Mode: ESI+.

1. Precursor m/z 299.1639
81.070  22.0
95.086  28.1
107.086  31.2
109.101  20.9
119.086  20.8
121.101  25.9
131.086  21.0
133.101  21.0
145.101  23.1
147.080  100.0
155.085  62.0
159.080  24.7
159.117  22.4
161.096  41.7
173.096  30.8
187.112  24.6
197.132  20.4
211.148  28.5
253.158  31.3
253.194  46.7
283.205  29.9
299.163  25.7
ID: The ion is C19H23O3+. Confidence 0.99. Observed at 6.0 min.
Peaks:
  81.070 C6H9+
  95.086 C7H11+
  107.086 C8H11+ loss of C11H12O3
  109.101 C8H13+ loss of C11H10O3
  119.086 C9H11+ loss of C10H12O3
  155.085 C12H11+ loss of C7H12O3
  159.080 C11H11O+ loss of C8H12O2
  161.096 C11H13O+ loss of C8H10O2
  173.096 C12H13O+ loss of C7H10O2
  187.112 C13H15O+ loss of C6H8O2
  197.132 C15H17+ loss of C4H6O3
  211.148 C16H19+ loss of C3H4O3
  253.158 C18H21O+ loss of CH2O2
  299.163 C19H23O3+ (precursor)

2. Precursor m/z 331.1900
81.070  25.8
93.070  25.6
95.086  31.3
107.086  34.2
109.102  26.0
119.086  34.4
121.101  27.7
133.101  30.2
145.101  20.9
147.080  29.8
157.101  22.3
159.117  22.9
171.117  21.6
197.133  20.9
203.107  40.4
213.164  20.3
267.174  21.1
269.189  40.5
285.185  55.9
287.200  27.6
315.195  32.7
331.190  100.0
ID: The ion is C20H27O4+. Confidence 0.99. Observed at 5.6 min.
Peaks:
  81.070 C6H9+
  93.070 C7H9+
  95.086 C7H11+
  107.086 C8H11+
  109.102 C8H13+
  119.086 C9H11+
  197.133 C15H17+ loss of C5H10O4
  203.107 C13H15O2+ loss of C7H12O2
  213.164 C16H21+ loss of C4H6O4
  267.174 C19H23O+ loss of CH2O2 + H2O
  285.185 C19H25O2+ loss of CH2O2
  331.190 C20H27O4+ (precursor)

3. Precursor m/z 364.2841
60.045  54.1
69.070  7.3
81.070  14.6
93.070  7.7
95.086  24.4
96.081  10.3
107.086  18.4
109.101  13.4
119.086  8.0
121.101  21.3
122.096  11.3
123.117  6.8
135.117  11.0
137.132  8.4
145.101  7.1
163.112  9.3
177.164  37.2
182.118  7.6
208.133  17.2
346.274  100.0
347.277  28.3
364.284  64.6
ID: The ion is C22H38NO3+. Confidence 0.98. Observed at 5.7 min.
Peaks:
  60.045 C2H6NO+
  69.070 C5H9+
  81.070 C6H9+
  93.070 C7H9+
  95.086 C7H11+
  96.081 C6H10N+
  107.086 C8H11+
  109.101 C8H13+
  119.086 C9H11+
  122.096 C8H12N+
  137.132 C10H17+
  163.112 C11H15O+
  177.164 C13H21+ loss of C9H17NO3
  182.118 C10H16NO2+ loss of C12H22O
  208.133 C12H18NO2+ loss of C10H20O
  346.274 C22H36NO2+ loss of H2O
  364.284 C22H38NO3+ (precursor)

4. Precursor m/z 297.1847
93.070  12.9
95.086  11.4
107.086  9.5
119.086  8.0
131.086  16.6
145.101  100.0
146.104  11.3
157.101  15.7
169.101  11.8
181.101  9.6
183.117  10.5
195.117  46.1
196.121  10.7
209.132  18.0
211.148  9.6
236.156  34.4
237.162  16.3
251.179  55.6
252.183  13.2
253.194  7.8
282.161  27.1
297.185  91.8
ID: The ion is C20H25O2+. Confidence 1.00. Observed at 5.5 min.
Peaks:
  93.070 C7H9+
  95.086 C7H11+
  107.086 C8H11+ loss of C12H14O2
  119.086 C9H11+ loss of C11H14O2
  169.101 C13H13+ loss of C7H12O2
  181.101 C14H13+ loss of C6H12O2
  183.117 C14H15+ loss of C6H10O2
  195.117 C15H15+ loss of C5H10O2
  209.132 C16H17+ loss of C4H8O2
  211.148 C16H19+ loss of C4H6O2
  236.156 C18H20+•
  251.179 C19H23+ loss of CH2O2
  282.161 C19H22O2+•
  297.185 C20H25O2+ (precursor)

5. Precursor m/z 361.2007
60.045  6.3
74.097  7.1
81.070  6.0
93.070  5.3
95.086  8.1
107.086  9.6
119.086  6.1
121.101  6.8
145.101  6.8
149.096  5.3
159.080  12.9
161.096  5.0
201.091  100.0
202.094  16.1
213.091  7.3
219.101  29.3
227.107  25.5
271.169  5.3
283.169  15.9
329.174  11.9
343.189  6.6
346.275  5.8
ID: The ion is C21H29O5+. Class: Prenol lipids. Confidence 1.00. Observed at 5.9 min.
Peaks:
  81.070 C6H9+
  93.070 C7H9+
  95.086 C7H11+
  107.086 C8H11+
  119.086 C9H11+
  159.080 C11H11O+
  161.096 C11H13O+
  201.091 C13H13O2+ loss of C8H16O3
  213.091 C14H13O2+ loss of C7H16O3
  219.101 C13H15O3+ loss of C8H14O2
  227.107 C15H15O2+ loss of C6H14O3
  271.169 C18H23O2+ loss of C3H6O3
  283.169 C19H23O2+ loss of C2H6O3
  329.174 C20H25O4+ loss of CH4O

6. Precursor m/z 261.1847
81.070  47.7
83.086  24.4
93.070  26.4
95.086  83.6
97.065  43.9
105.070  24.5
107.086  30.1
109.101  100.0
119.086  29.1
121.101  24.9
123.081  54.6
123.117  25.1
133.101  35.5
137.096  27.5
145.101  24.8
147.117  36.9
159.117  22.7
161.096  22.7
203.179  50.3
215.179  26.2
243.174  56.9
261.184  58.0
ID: The ion is C17H25O2+. Confidence 1.00. Observed at 5.7 min.
Peaks:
  81.070 C6H9+ loss of C11H16O2
  83.086 C6H11+ loss of C11H14O2
  93.070 C7H9+ loss of C10H16O2
  95.086 C7H11+ loss of C10H14O2
  97.065 C6H9O+ loss of C11H16O
  105.070 C8H9+ loss of C9H16O2
  107.086 C8H11+ loss of C9H14O2
  109.101 C8H13+ loss of C9H12O2
  119.086 C9H11+ loss of C8H14O2
  123.081 C8H11O+ loss of C9H14O
  137.096 C9H13O+ loss of C8H12O
  161.096 C11H13O+ loss of C6H12O
  203.179 C15H23+ loss of C2H2O2
  215.179 C16H23+ loss of CH2O2
  243.174 C17H23O+ loss of H2O
  261.184 C17H25O2+ (precursor)

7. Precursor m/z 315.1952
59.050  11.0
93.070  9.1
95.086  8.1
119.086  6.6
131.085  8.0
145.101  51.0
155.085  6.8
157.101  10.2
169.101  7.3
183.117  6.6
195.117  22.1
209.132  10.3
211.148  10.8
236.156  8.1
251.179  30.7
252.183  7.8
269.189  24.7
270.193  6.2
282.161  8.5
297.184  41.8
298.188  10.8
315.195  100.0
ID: The ion is C20H27O3+. Confidence 1.00. Observed at 5.6 min.
Peaks:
  59.050 C3H7O+
  93.070 C7H9+
  95.086 C7H11+
  119.086 C9H11+ loss of C11H16O3
  155.085 C12H11+ loss of C8H16O3
  169.101 C13H13+ loss of C7H14O3
  183.117 C14H15+ loss of C6H12O3
  195.117 C15H15+ loss of C5H12O3
  209.132 C16H17+ loss of C4H10O3
  211.148 C16H19+ loss of C4H8O3
  236.156 C18H20+•
  251.179 C19H23+ loss of CH2O2 + H2O
  269.189 C19H25O+ loss of CH2O2
  282.161 C19H22O2+•
  297.184 C20H25O2+ loss of H2O
  315.195 C20H27O3+ (precursor)

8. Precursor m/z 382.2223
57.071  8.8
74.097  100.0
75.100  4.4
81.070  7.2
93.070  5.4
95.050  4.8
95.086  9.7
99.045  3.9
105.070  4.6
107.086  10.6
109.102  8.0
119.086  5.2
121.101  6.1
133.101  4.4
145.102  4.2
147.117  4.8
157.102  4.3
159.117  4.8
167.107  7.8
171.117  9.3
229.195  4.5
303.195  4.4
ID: The ion is C20H32NO6+. Confidence 0.97. Observed at 5.6 min.
Peaks:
  57.071 C4H9+
  81.070 C6H9+
  93.070 C7H9+
  95.050 C6H7O+
  95.086 C7H11+
  105.070 C8H9+
  107.086 C8H11+
  109.102 C8H13+
  119.086 C9H11+
  167.107 C10H15O2+
  229.195 C17H25+ loss of C3H7NO6
  303.195 C19H27O3+ loss of CH5NO3

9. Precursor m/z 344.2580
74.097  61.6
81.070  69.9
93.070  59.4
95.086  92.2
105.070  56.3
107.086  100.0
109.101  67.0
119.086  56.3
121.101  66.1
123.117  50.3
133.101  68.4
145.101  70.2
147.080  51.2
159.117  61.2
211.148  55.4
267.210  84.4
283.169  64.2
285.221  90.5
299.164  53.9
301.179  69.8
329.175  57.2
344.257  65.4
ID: The ion is C22H34NO2+. Confidence 0.99. Observed at 6.1 min.
Peaks:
  74.097 C4H12N+
  81.070 C6H9+
  93.070 C7H9+
  95.086 C7H11+
  105.070 C8H9+
  107.086 C8H11+
  109.101 C8H13+
  119.086 C9H11+
  211.148 C16H19+ loss of C6H15NO2
  285.221 C20H29O+ loss of C2H5NO
  344.257 C22H34NO2+ (precursor)

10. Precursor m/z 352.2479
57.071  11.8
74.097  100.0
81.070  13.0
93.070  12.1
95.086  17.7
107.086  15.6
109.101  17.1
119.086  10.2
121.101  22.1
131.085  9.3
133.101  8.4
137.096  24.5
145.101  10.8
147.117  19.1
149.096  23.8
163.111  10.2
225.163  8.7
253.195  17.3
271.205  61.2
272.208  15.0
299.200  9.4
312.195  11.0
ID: The ion is C20H34NO4+. Confidence 1.00. Observed at 5.7 min.
Peaks:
  57.071 C4H9+
  81.070 C6H9+
  93.070 C7H9+
  95.086 C7H11+
  107.086 C8H11+
  109.101 C8H13+
  119.086 C9H11+
  137.096 C9H13O+
  163.111 C11H15O+ loss of C9H19NO3
  225.163 C17H21+ loss of C3H13NO4
  253.195 C19H25+ loss of CH9NO4
  299.200 C20H27O2+ loss of 2 H2O + NH3

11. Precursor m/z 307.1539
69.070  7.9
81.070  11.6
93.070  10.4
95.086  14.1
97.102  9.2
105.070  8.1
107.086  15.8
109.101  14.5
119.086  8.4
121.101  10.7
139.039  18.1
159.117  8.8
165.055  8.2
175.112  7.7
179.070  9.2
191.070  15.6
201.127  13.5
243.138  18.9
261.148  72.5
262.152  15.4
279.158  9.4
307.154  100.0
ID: Ion C17H23O5+, likely [M+H]+ of C17H22O5; structure open. Confidence 0.91. Observed at 5.6 min.
Peaks:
  69.070 C5H9+
  81.070 C6H9+
  93.070 C7H9+
  95.086 C7H11+
  97.102 C7H13+
  105.070 C8H9+
  107.086 C8H11+
  109.101 C8H13+ loss of C9H10O5
  119.086 C9H11+ loss of C8H12O5
  139.039 C7H7O3+ loss of C10H16O2
  165.055 C9H9O3+ loss of C8H14O2
  175.112 C12H15O+ loss of C5H8O4
  179.070 C10H11O3+ loss of C7H12O2
  191.070 C11H11O3+ loss of C6H12O2
  201.127 C14H17O+ loss of C3H6O4
  243.138 C16H19O2+ loss of CH2O2 + H2O
  261.148 C16H21O3+ loss of CH2O2
  307.154 C17H23O5+ (precursor)

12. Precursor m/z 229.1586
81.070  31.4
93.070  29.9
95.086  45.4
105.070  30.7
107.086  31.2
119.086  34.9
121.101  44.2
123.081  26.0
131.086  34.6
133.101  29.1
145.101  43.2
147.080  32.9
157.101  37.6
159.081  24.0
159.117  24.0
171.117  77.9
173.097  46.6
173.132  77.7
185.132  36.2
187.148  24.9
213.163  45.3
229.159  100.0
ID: The ion is C16H21O+. Possibly formed in the source. Confidence 1.00. Observed at 5.9 min.
Peaks:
  81.070 C6H9+ loss of C10H12O
  93.070 C7H9+ loss of C9H12O
  95.086 C7H11+ loss of C9H10O
  105.070 C8H9+ loss of C8H12O
  107.086 C8H11+ loss of C8H10O
  119.086 C9H11+ loss of C7H10O
  123.081 C8H11O+ loss of C8H10
  159.081 C11H11O+ loss of C5H10
  173.097 C12H13O+ loss of C4H8
  185.132 C14H17+ loss of C2H4O
  187.148 C14H19+ loss of C2H2O
  229.159 C16H21O+ (precursor)

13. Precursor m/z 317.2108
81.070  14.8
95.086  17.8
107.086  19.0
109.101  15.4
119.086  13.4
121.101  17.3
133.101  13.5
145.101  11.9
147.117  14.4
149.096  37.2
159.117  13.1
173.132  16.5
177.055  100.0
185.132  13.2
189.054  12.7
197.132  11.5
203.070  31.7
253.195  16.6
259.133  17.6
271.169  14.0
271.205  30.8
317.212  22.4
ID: The ion is C20H29O3+. Possibly formed in the source. Confidence 1.00. Observed at 5.7 min.
Peaks:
  81.070 C6H9+
  95.086 C7H11+
  107.086 C8H11+
  109.101 C8H13+
  119.086 C9H11+ loss of C11H18O3
  177.055 C10H9O3+ loss of C10H20
  185.132 C14H17+ loss of C6H12O3
  189.054 C11H9O3+ loss of C9H20
  197.132 C15H17+ loss of C5H12O3
  203.070 C12H11O3+ loss of C8H18
  253.195 C19H25+ loss of CH2O2 + H2O
  259.133 C16H19O3+ loss of C4H10
  271.169 C18H23O2+ loss of C2H6O
  271.205 C19H27O+ loss of CH2O2
  317.212 C20H29O3+ (precursor)

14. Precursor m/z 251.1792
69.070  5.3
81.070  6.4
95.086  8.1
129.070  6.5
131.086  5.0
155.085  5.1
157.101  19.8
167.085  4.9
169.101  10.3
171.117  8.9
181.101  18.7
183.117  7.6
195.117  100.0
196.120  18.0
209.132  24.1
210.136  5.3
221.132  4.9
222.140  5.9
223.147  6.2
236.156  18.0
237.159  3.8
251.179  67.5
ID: The ion is C19H23+. Confidence 0.99. Observed at 5.6 min.
Peaks:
  69.070 C5H9+ loss of C14H14
  81.070 C6H9+ loss of C13H14
  95.086 C7H11+ loss of C12H12
  129.070 C10H9+ loss of C9H14
  155.085 C12H11+ loss of C7H12
  167.085 C13H11+ loss of C6H12
  169.101 C13H13+ loss of C6H10
  181.101 C14H13+ loss of C5H10
  183.117 C14H15+ loss of C5H8
  195.117 C15H15+ loss of C4H8
  209.132 C16H17+ loss of C3H6
  221.132 C17H17+ loss of C2H6
  223.147 C17H19+ loss of C2H4
  236.156 C18H20+•
  251.179 C19H23+ (precursor)

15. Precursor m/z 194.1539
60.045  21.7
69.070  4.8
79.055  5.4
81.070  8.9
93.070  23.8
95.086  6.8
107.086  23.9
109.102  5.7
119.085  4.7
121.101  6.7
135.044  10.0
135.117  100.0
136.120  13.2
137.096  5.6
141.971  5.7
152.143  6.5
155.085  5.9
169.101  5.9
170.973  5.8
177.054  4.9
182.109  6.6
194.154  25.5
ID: The ion is C12H20NO+. Confidence 0.99. Observed at 5.6 min.
Peaks:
  60.045 C2H6NO+ loss of C10H14
  69.070 C5H9+ loss of C7H11NO
  79.055 C6H7+ loss of C6H13NO
  81.070 C6H9+ loss of C6H11NO
  93.070 C7H9+ loss of C5H11NO
  95.086 C7H11+ loss of C5H9NO
  107.086 C8H11+ loss of C4H9NO
  109.102 C8H13+ loss of C4H7NO
  119.085 C9H11+ loss of C3H9NO
  137.096 C9H13O+ loss of C3H7N
  152.143 C10H18N+ loss of C2H2O
  194.154 C12H20NO+ (precursor)

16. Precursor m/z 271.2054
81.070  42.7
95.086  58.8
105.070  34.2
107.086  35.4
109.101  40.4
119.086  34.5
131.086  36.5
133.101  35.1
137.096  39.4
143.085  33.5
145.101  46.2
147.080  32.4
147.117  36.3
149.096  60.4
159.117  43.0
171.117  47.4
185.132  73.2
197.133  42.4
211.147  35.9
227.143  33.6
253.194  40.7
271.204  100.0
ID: The ion is C19H27O+. Confidence 1.00. Observed at 5.7 min.
Peaks:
  81.070 C6H9+ loss of C13H18O
  95.086 C7H11+ loss of C12H16O
  105.070 C8H9+ loss of C11H18O
  107.086 C8H11+ loss of C11H16O
  109.101 C8H13+ loss of C11H14O
  119.086 C9H11+ loss of C10H16O
  137.096 C9H13O+ loss of C10H14
  143.085 C11H11+ loss of C8H16O
  185.132 C14H17+ loss of C5H10O
  197.133 C15H17+ loss of C4H10O
  227.143 C16H19O+ loss of C3H8
  271.204 C19H27O+ (precursor)

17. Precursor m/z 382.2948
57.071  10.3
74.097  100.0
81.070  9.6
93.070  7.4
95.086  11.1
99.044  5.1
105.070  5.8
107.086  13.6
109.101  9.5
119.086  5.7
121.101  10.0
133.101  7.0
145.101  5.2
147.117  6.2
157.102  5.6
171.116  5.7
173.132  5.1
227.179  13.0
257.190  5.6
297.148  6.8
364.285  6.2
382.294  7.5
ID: The ion is C22H40NO4+. Confidence 0.99. Observed at 5.8 min.
Peaks:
  57.071 C4H9+
  81.070 C6H9+
  93.070 C7H9+
  95.086 C7H11+
  99.044 C5H7O2+
  105.070 C8H9+
  107.086 C8H11+
  109.101 C8H13+
  119.086 C9H11+
  364.285 C22H38NO3+ loss of H2O
  382.294 C22H40NO4+ (precursor)

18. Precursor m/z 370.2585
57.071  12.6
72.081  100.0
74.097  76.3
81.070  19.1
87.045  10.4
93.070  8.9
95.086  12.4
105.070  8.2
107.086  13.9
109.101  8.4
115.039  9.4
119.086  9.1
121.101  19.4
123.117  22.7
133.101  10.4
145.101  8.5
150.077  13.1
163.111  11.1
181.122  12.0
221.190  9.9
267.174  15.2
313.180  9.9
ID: The ion is C20H36NO5+. Confidence 0.99. Observed at 5.8 min.
Peaks:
  57.071 C4H9+
  81.070 C6H9+
  87.045 C4H7O2+
  93.070 C7H9+
  95.086 C7H11+
  105.070 C8H9+
  107.086 C8H11+
  109.101 C8H13+
  115.039 C5H7O3+
  119.086 C9H11+
  150.077 C5H12NO4+
  163.111 C11H15O+
  181.122 C11H17O2+ loss of C9H19NO3
  221.190 C15H25O+ loss of C5H11NO4
  267.174 C19H23O+ loss of CH13NO4

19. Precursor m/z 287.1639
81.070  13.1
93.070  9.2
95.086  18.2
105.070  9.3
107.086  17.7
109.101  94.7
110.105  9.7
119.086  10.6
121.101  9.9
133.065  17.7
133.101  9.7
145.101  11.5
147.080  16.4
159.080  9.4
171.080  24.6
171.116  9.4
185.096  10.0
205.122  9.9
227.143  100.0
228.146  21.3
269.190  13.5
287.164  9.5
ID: The ion is C18H23O3+. Confidence 1.00. Observed at 6.0 min.
Peaks:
  81.070 C6H9+
  93.070 C7H9+ loss of C11H14O3
  95.086 C7H11+ loss of C11H12O3
  105.070 C8H9+ loss of C10H14O3
  107.086 C8H11+ loss of C10H12O3
  109.101 C8H13+ loss of C10H10O3
  119.086 C9H11+ loss of C9H12O3
  133.065 C9H9O+ loss of C9H14O2
  159.080 C11H11O+ loss of C7H12O2
  171.080 C12H11O+ loss of C6H12O2
  185.096 C13H13O+ loss of C5H10O2
  205.122 C13H17O2+ loss of C5H6O
  227.143 C16H19O+ loss of C2H4O2
  287.164 C18H23O3+ (precursor)

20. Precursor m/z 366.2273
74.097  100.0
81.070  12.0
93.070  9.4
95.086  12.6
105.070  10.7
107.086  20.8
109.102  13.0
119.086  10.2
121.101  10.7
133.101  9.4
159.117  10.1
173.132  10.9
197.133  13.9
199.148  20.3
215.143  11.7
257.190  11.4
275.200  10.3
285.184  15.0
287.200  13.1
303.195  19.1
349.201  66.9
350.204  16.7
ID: The ion is C20H32NO5+. Confidence 1.00. Observed at 6.1 min.
Peaks:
  81.070 C6H9+
  93.070 C7H9+
  95.086 C7H11+
  105.070 C8H9+
  107.086 C8H11+
  109.102 C8H13+
  119.086 C9H11+
  197.133 C15H17+ loss of C5H15NO5
  199.148 C15H19+ loss of C5H13NO5
  215.143 C15H19O+ loss of C5H13NO4
  257.190 C18H25O+ loss of C2H7NO4
  285.184 C19H25O2+ loss of CH7NO3
  287.200 C19H27O2+ loss of CH5NO3
  303.195 C19H27O3+ loss of CH5NO2
  349.201 C20H29O5+ loss of NH3

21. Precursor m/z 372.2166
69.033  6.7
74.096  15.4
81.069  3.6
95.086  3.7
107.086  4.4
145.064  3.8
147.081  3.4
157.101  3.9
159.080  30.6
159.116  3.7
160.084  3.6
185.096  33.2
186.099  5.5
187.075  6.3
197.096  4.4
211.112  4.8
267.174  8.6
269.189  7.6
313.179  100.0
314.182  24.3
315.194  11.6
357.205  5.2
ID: The ion is C22H30NO4+. Confidence 0.99. Observed at 5.7 min.
Peaks:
  69.033 C4H5O+
  107.086 C8H11+
  159.080 C11H11O+
  185.096 C13H13O+ loss of C9H17NO3
  187.075 C12H11O2+ loss of C10H19NO2
  197.096 C14H13O+ loss of C8H17NO3
  211.112 C15H15O+ loss of C7H15NO3
  267.174 C19H23O+ loss of C3H7NO3
  313.179 C20H25O3+ loss of C2H5NO

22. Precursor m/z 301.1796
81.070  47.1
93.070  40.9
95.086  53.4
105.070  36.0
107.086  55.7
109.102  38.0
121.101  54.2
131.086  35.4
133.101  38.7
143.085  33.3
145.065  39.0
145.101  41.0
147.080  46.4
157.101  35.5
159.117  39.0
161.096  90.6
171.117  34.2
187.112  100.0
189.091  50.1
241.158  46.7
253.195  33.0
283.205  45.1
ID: The ion is C19H25O3+. Confidence 0.98. Observed at 5.6 min.
Peaks:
  81.070 C6H9+
  93.070 C7H9+
  95.086 C7H11+
  105.070 C8H9+ loss of C11H16O3
  107.086 C8H11+ loss of C11H14O3
  109.102 C8H13+ loss of C11H12O3
  143.085 C11H11+ loss of C8H14O3
  145.065 C10H9O+ loss of C9H16O2
  161.096 C11H13O+ loss of C8H12O2
  187.112 C13H15O+ loss of C6H10O2
  189.091 C12H13O2+ loss of C7H12O
  241.158 C17H21O+ loss of C2H4O2

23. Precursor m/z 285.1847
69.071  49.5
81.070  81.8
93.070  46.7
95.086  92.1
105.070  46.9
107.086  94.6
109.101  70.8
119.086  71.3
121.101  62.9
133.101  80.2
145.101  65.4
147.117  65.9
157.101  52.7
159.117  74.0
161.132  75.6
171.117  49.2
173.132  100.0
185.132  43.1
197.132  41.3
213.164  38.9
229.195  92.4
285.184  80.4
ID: The ion is C19H25O2+. Confidence 1.00. Observed at 5.6 min.
Peaks:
  69.071 C5H9+
  81.070 C6H9+
  93.070 C7H9+ loss of C12H16O2
  95.086 C7H11+ loss of C12H14O2
  105.070 C8H9+ loss of C11H16O2
  107.086 C8H11+ loss of C11H14O2
  109.101 C8H13+ loss of C11H12O2
  119.086 C9H11+ loss of C10H14O2
  161.132 C12H17+ loss of C7H8O2
  185.132 C14H17+ loss of C5H8O2
  197.132 C15H17+ loss of C4H8O2
  213.164 C16H21+ loss of C3H4O2
  229.195 C17H25+ loss of C2O2
  285.184 C19H25O2+ (precursor)

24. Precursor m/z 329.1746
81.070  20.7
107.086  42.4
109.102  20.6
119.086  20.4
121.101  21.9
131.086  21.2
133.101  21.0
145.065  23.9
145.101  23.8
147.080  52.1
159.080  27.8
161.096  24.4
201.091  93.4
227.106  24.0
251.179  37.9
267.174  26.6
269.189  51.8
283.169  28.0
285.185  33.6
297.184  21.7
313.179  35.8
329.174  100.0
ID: The ion is C20H25O4+. Confidence 0.99. Observed at 5.9 min.
Peaks:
  81.070 C6H9+
  107.086 C8H11+
  109.102 C8H13+
  119.086 C9H11+
  145.065 C10H9O+ loss of C10H16O3
  159.080 C11H11O+ loss of C9H14O3
  161.096 C11H13O+ loss of C9H12O3
  201.091 C13H13O2+ loss of C7H12O2
  227.106 C15H15O2+ loss of C5H10O2
  251.179 C19H23+ loss of CH2O4
  267.174 C19H23O+ loss of CH2O3
  283.169 C19H23O2+ loss of CH2O2
  285.185 C19H25O2+ loss of CO2
  329.174 C20H25O4+ (precursor)

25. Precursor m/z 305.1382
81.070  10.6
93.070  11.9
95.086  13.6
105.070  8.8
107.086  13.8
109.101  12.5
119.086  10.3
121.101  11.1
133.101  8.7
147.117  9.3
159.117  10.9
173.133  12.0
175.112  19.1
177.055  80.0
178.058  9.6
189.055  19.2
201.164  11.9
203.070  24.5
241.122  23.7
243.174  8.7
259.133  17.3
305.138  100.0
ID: Ion C17H21O5+, likely [M+H]+ of C17H20O5; structure open. Confidence 0.89. Observed at 5.9 min.
Peaks:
  81.070 C6H9+
  93.070 C7H9+
  95.086 C7H11+
  105.070 C8H9+
  107.086 C8H11+ loss of C9H10O5
  109.101 C8H13+ loss of C9H8O5
  119.086 C9H11+ loss of C8H10O5
  175.112 C12H15O+ loss of C5H6O4
  177.055 C10H9O3+ loss of C7H12O2
  189.055 C11H9O3+ loss of C6H12O2
  203.070 C12H11O3+ loss of C5H10O2
  241.122 C16H17O2+ loss of CH2O2 + H2O
  259.133 C16H19O3+ loss of CH2O2
  305.138 C17H21O5+ (precursor)
Candidates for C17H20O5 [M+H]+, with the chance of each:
  0.07 CC1(C(=O)O)CCCC2(C)c3ccc(O)c(O)c3C(=O)CC12 (in silico)
  0.05 CC1(C(=O)O)CCCC2(C)c3cc(O)c(O)cc3C(=O)CC12 (in silico)
  0.88 none of these

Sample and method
Source given for the study: environmental samples
Acquired on: Q Exactive HF
Preparation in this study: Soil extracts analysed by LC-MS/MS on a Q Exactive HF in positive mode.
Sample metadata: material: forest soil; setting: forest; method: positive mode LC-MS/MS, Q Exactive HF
Title: Tuebingen Forest Soil Meta-Metabolome
